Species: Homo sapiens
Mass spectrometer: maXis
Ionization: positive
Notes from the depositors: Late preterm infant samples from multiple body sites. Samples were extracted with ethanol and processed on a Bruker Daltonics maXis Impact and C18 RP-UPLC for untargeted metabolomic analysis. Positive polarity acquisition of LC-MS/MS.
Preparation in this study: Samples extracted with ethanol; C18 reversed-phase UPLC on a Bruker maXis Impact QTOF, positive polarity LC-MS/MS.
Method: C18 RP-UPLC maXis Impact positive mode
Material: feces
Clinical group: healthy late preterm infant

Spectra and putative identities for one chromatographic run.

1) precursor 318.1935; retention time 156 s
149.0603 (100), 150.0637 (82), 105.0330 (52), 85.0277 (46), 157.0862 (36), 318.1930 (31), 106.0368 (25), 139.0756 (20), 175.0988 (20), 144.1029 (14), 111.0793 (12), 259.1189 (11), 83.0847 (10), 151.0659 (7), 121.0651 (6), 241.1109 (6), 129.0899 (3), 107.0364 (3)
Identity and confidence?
CAR 8:1;O2, C15H27NO6, [M+H]+; acylcarnitine by its class-specific fragments.
Peak formulas, by exact mass: m/z 83.0847 C6H11+ | m/z 85.0277 C4H5O2+ | m/z 105.0330 C7H5O+ | m/z 111.0793 C7H11O+ | m/z 121.0651 C8H9O+ | m/z 139.0756 C8H11O2+ | m/z 144.1029 C7H14NO2+ | m/z 149.0603 C9H9O2+ | m/z 157.0862 C8H13O3+ | m/z 259.1189 C12H19O6+ (C3H9N lost) | m/z 318.1930 C15H28NO6+ (precursor)

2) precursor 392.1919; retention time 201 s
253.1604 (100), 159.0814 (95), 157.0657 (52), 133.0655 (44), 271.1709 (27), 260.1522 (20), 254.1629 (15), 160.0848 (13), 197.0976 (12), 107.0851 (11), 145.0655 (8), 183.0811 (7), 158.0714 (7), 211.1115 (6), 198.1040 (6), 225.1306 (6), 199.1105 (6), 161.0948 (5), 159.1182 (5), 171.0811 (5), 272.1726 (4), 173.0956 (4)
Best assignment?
The ion is C21H30NO4S+. (p = 0.96).
Peak formulas, by exact mass: m/z 107.0851 C8H11+ | m/z 133.0655 C9H9O+ | m/z 145.0655 C10H9O+ | m/z 157.0657 C11H9O+ | m/z 159.0814 C11H11O+ | m/z 159.1182 C12H15+ | m/z 171.0811 C12H11O+ | m/z 183.0811 C13H11O+ | m/z 197.0976 C14H13O+ | m/z 199.1105 C14H15O+ | m/z 211.1115 C15H15O+ | m/z 225.1306 C13H21OS+

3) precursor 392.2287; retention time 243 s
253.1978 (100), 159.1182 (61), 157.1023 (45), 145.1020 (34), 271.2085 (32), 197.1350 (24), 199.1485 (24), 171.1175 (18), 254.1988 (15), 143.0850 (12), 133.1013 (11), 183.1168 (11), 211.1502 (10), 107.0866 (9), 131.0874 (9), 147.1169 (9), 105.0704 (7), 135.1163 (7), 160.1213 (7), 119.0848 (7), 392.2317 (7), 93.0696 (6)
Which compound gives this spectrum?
Tentative composition C22H34NO3S+. (p = 0.69).
Peak formulas, by exact mass: m/z 93.0696 C7H9+ | m/z 105.0704 C8H9+ | m/z 107.0866 C8H11+ | m/z 119.0848 C9H11+ | m/z 133.1013 C10H13+ | m/z 135.1163 C10H15+ | m/z 143.0850 C11H11+ | m/z 145.1020 C11H13+ | m/z 147.1169 C11H15+ | m/z 157.1023 C12H13+ | m/z 159.1182 C12H15+ | m/z 171.1175 C13H15+ | m/z 183.1168 C14H15+ | m/z 197.1350 C12H21S+ | m/z 199.1485 C15H19+

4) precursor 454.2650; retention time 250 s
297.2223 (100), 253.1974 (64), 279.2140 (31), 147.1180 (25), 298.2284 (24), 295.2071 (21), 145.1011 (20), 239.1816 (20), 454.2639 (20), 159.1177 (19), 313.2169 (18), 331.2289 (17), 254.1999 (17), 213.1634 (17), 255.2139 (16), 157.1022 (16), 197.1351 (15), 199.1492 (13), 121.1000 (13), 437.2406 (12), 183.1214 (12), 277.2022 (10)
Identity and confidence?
The ion is C24H40NO5S+. Likely class: Steroids and steroid derivatives. (p = 0.90).
Peak formulas, by exact mass: m/z 121.1000 C9H13+ | m/z 145.1011 C11H13+ | m/z 147.1180 C11H15+ | m/z 157.1022 C12H13+ | m/z 159.1177 C12H15+ | m/z 183.1214 C11H19S+ | m/z 197.1351 C12H21S+ | m/z 199.1492 C15H19+ | m/z 213.1634 C16H21+ | m/z 255.2139 C16H31S+ | m/z 277.2022 C14H29O5+ | m/z 279.2140 C18H31S+ | m/z 297.2223 C21H29O+ | m/z 313.2169 C21H29O2+ | m/z 454.2639 C24H40NO5S+ (precursor)

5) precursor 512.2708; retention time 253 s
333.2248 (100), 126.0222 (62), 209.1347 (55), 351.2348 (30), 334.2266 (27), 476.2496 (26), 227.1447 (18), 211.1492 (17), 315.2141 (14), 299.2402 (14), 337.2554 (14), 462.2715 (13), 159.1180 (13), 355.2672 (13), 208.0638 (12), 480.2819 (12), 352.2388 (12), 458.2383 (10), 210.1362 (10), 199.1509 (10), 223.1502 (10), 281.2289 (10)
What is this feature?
The ion is C26H42NO7S+. Likely class: Steroids and steroid derivatives. (p = 0.99).
Peak formulas, by exact mass: m/z 126.0222 C2H8NO3S+ | m/z 159.1180 C12H15+ | m/z 199.1509 C12H23S+ | m/z 208.0638 C7H14NO4S+ | m/z 211.1492 C16H19+ | m/z 227.1447 C16H19O+ | m/z 355.2672 C21H39O2S+ | m/z 458.2383 C26H36NO4S+ (3 H2O lost) | m/z 476.2496 C26H38NO5S+ (2 H2O lost)
Candidates for C26H41NO7S [M+H]+, with the chance of each: CC(CCC(=O)NCCS(=O)(=O)O)C1CCC2C3C(O)CC4=CC(=O)CCC4(C)C3CC(O)C12C (in silico) (0.08) | CC(CCC(=O)NCCS(=O)(=O)O)C1CC(=O)C2=C3CCC4CC(O)CCC4(C)C3CC(O)C21C (in silico) (0.03) | not listed (0.89)

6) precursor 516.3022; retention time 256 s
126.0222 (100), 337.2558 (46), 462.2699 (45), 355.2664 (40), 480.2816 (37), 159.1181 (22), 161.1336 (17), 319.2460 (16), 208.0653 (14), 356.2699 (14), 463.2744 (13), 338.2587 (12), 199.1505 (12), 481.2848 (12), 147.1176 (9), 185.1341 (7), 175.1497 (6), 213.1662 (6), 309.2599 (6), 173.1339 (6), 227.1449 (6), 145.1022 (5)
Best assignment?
C26H46NO7S+; most likely C26H45NO7S as [M+H]+. No structure assigned. (p = 0.99).
Peak formulas, by exact mass: m/z 126.0222 C2H8NO3S+ | m/z 145.1022 C11H13+ | m/z 147.1176 C11H15+ | m/z 159.1181 C12H15+ | m/z 161.1336 C12H17+ | m/z 173.1339 C13H17+ | m/z 175.1497 C13H19+ | m/z 185.1341 C14H17+ | m/z 199.1505 C12H23S+ | m/z 208.0653 C7H14NO4S+ | m/z 213.1662 C13H25S+ | m/z 462.2699 C26H40NO4S+ (3 H2O lost) | m/z 480.2816 C26H42NO5S+ (2 H2O lost)
Candidates for C26H45NO7S [M+H]+, with the chance of each: taurohyocholic acid, CC(CCC(=O)NCCS(=O)(=O)O)C1CCC2C3C(O)C(O)C4CC(O)CCC4(C)C3CCC12C (0.30) | CC(CCC(=O)NCCS(=O)(=O)O)C1CCC2C3(O)CCC4CC(O)CCC4(C)C3CC(O)C12C (0.05) | CC(CCC(=O)NCCS(=O)(=O)O)C1CCC2C3CC(O)C4CC(O)CCC4(C)C3CC(O)C12C (0.03) | not listed (0.62)

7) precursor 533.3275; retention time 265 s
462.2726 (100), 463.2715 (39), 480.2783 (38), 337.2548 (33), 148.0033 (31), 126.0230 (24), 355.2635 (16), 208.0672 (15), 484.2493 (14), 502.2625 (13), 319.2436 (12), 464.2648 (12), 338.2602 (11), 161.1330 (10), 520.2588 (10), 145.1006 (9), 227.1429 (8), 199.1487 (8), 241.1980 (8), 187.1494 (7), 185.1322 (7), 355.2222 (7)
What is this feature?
Tentative: Taurocholic acid (C26H45NO7S, [M+NH4]+), CC(CCC(=O)NCCS(=O)(=O)O)C1CCC2C3C(O)CC4CC(O)CCC4(C)C3CC(O)C12C, or a close isomer. (Steroids and steroid derivatives).
Peak formulas, by exact mass: m/z 126.0230 C2H8NO3S+ | m/z 145.1006 C11H13+ | m/z 161.1330 C12H17+ | m/z 185.1322 C14H17+ | m/z 199.1487 C15H19+ | m/z 227.1429 C16H19O+ | m/z 241.1980 C15H29S+ | m/z 463.2715 C23H43O7S+ (C3H6N2 lost) | m/z 480.2783 C26H42NO5S+ (2 H2O + NH3 lost)

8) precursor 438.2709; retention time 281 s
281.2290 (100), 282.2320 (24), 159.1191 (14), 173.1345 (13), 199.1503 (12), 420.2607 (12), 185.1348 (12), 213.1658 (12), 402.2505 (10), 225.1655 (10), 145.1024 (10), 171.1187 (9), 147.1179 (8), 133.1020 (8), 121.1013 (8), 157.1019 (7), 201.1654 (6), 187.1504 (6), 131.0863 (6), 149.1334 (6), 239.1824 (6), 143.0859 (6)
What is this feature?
C24H40NO4S+; most likely C24H39NO4S as [M+H]+. No structure assigned. (p = 0.86).
Peak formulas, by exact mass: m/z 121.1013 C9H13+ | m/z 131.0863 C10H11+ | m/z 133.1020 C10H13+ | m/z 143.0859 C11H11+ | m/z 145.1024 C11H13+ | m/z 147.1179 C11H15+ | m/z 149.1334 C11H17+ | m/z 157.1019 C12H13+ | m/z 159.1191 C9H19S+ | m/z 171.1187 C13H15+ | m/z 185.1348 C11H21S+ | m/z 187.1504 C11H23S+ | m/z 201.1654 C15H21+ | m/z 225.1655 C17H21+ | m/z 239.1824 C15H27S+ | m/z 402.2505 C24H36NO2S+ (2 H2O lost) | m/z 420.2607 C24H38NO3S+ (H2O lost)

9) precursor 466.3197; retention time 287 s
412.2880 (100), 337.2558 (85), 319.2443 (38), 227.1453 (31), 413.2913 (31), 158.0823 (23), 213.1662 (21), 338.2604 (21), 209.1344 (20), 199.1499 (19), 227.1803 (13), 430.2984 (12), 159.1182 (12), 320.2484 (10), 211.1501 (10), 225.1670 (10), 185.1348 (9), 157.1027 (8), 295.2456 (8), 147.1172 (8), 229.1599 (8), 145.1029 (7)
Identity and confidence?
Level 2: glycocholic acid | C26H43NO6 | [M+H]+ | CC(CCC(=O)NCC(=O)O)C1CCC2C3C(O)CC4CC(O)CCC4(C)C3CC(O)C12C The isomer glycohyocholic acid (CC(CCC(=O)NCC(=O)O)C1CCC2C3C(O)C(O)C4CC(O)CCC4(C)C3CCC12C) fits about as well.
Peak formulas, by exact mass: m/z 145.1029 C11H13+ | m/z 147.1172 C11H15+ | m/z 157.1027 C12H13+ | m/z 158.0823 C7H12NO3+ | m/z 159.1182 C12H15+ | m/z 199.1499 C15H19+ | m/z 209.1344 C16H17+ | m/z 211.1501 C16H19+ | m/z 227.1453 C16H19O+ | m/z 227.1803 C17H23+ | m/z 319.2443 C24H31+ | m/z 337.2558 C24H33O+ | m/z 412.2880 C26H38NO3+ (3 H2O lost) | m/z 430.2984 C26H40NO4+ (2 H2O lost)

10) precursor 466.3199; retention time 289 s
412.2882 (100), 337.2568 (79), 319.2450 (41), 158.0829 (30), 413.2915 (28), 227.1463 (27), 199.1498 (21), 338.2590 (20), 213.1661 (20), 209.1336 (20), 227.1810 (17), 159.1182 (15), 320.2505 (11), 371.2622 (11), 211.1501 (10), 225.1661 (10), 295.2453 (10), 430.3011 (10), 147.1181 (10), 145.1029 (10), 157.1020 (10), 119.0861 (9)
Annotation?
[M+H]+, C26H43NO6, N(CC(=O)O)C(=O)CCC(C)C1CCC2C3C(O)CC4CC(O)CCC4(C)C3CC(O)C12C, glycocholic acid [level 2]. Compound class: Lipids and lipid-like molecules > Steroids and steroid derivatives.
Peak formulas, by exact mass: m/z 119.0861 C9H11+ | m/z 145.1029 C11H13+ | m/z 147.1181 C11H15+ | m/z 157.1020 C12H13+ | m/z 158.0829 C7H12NO3+ from *C(C)CCC(=O)NCC(=O)O | m/z 159.1182 C12H15+ | m/z 199.1498 C15H19+ | m/z 209.1336 C16H17+ | m/z 211.1501 C16H19+ | m/z 213.1661 C16H21+ | m/z 225.1661 C17H21+ | m/z 227.1810 C17H23+ | m/z 319.2450 C24H31+ | m/z 337.2568 C17H37O6+ | m/z 412.2882 C26H38NO3+ (3 H2O lost)

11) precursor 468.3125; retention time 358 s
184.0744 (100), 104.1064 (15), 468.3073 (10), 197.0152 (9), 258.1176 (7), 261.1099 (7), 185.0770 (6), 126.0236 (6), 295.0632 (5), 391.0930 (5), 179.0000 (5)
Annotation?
lysophosphatidylcholine; LPC 14:0; C22H46NO7P; [M+H]+.
Peak formulas, by exact mass: m/z 104.1064 C5H14NO+ | m/z 261.1099 C8H22O7P+ | m/z 468.3073 C22H47NO7P+ (precursor)

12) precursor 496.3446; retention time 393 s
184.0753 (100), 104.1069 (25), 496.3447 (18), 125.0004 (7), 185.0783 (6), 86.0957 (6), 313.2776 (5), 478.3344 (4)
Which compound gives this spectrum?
Fragments are those of a lysophosphatidylcholine. Mass fits LPC 16:0, C24H50NO7P, as [M+H]+.
Peak formulas, by exact mass: m/z 86.0957 C5H12N+ | m/z 104.1069 C5H14NO+ | m/z 125.0004 C2H6O4P+ | m/z 496.3447 C24H51NO7P+ (precursor)
